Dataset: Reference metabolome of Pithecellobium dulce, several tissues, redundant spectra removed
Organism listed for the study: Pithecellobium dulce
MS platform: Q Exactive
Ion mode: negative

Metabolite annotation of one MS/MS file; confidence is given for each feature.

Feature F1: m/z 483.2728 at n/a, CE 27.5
ABUNDANT [above 50% of base peak]: m/z 255.233 [C16H31O2-], 483.273 [C22H44O9P- precursor]
LESS ABUNDANT [15-50%]: m/z 78.959 [O3P-], 152.996 [C3H6O5P-]
LOW ABUNDANCE [below 15%]: m/z 227.032 [C6H12O7P-], 256.236
Annotation: lysophosphatidylglycerol; LPG 16:0; C22H45O9P; [M-H]-.

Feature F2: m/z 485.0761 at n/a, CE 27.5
ABUNDANT [above 50% of base peak]: m/z 96.960 [HO4S-]
LESS ABUNDANT [15-50%]: m/z 241.002 [C6H9O8S-], 485.076 [C20H21O12S- precursor]
LOW ABUNDANCE [below 15%]: m/z 59.014 [C2H3O2-], 138.971 [C2H3O5S-], 243.066 [C14H11O4-], 395.029 [C13H15O12S-]
Annotation: Ion C20H21O12S-, likely [M-H]- of C20H22O12S; structure open. (p = 0.94)

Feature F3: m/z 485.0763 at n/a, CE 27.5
ABUNDANT [above 50% of base peak]: m/z 96.960 [HO4S-], 241.002 [C6H9O8S-]
LESS ABUNDANT [15-50%]: m/z 485.075 [C20H21O12S- precursor]
LOW ABUNDANCE [below 15%]: m/z 59.014 [C2H3O2-], 71.014 [C3H3O2-], 101.024 [C4H5O3-], 152.987 [C3H5O5S-], 243.066 [C14H11O4-]
Annotation: Ion C20H21O12S-, likely [M-H]- of C20H22O12S; structure open. (p = 0.93)

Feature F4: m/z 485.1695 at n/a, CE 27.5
ABUNDANT [above 50% of base peak]: m/z 96.960 [HO4S-], 485.169 [C19H33O12S- precursor]
LOW ABUNDANCE [below 15%]: m/z 79.957, 241.002 [C6H9O8S-]
Annotation: Ion C19H33O12S-, likely [M-H]- of C19H34O12S; structure open. (p = 0.90)

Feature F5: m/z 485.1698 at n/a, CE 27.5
ABUNDANT [above 50% of base peak]: m/z 96.960 [HO4S-], 485.170 [C19H33O12S- precursor]
LOW ABUNDANCE [below 15%]: m/z 241.003 [C6H9O8S-]
Annotation: Ion C19H33O12S-, likely [M-H]- of C19H34O12S; structure open. (p = 0.90)

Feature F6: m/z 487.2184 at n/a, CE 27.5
ABUNDANT [above 50% of base peak]: m/z 59.014 [C2H3O2-]
Annotation: Best ion formula, uncertain: C23H35O11-. (p = 0.83)

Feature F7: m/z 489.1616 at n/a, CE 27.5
ABUNDANT [above 50% of base peak]: m/z 59.014 [C2H3O2-], 267.072 [C9H15O9-], 489.162 [C21H29O13- precursor]
LESS ABUNDANT [15-50%]: m/z 71.014 [C3H3O2-], 75.009 [C2H3O3-], 85.030 [C4H5O2-], 89.025 [C3H5O3-], 96.960, 101.025 [C4H5O3-], 113.025 [C5H5O3-], 151.113 [C10H15O-], 249.061 [C9H13O8-]
LOW ABUNDANCE [below 15%]: m/z 57.034 [C3H5O-], 73.029 [C3H5O2-], 87.009 [C3H3O3-], 95.014 [C5H3O2-], 99.009 [C4H3O3-], 99.045 [C5H7O2-], 161.046 [C6H9O5-], 195.103 [C11H15O3-], 401.219, 445.166
Annotation: Ion C21H29O13-, likely [M-H]- of C21H30O13; structure open. (p = 1.00)

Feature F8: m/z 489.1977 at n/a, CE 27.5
ABUNDANT [above 50% of base peak]: m/z 59.014 [C2H3O2-]
LESS ABUNDANT [15-50%]: m/z 71.014 [C3H3O2-], 101.025 [C4H5O3-], 401.218 [C20H33O8-]
LOW ABUNDANCE [below 15%]: m/z 73.029 [C3H5O2-], 85.030 [C4H5O2-], 89.025 [C3H5O3-], 113.025 [C5H5O3-], 161.046 [C6H9O5-], 239.165 [C14H23O3-], 359.208 [C18H31O7-], 445.209 [C21H33O10-]
Annotation: Composition C22H33O12-; not identified further. (p = 0.99)
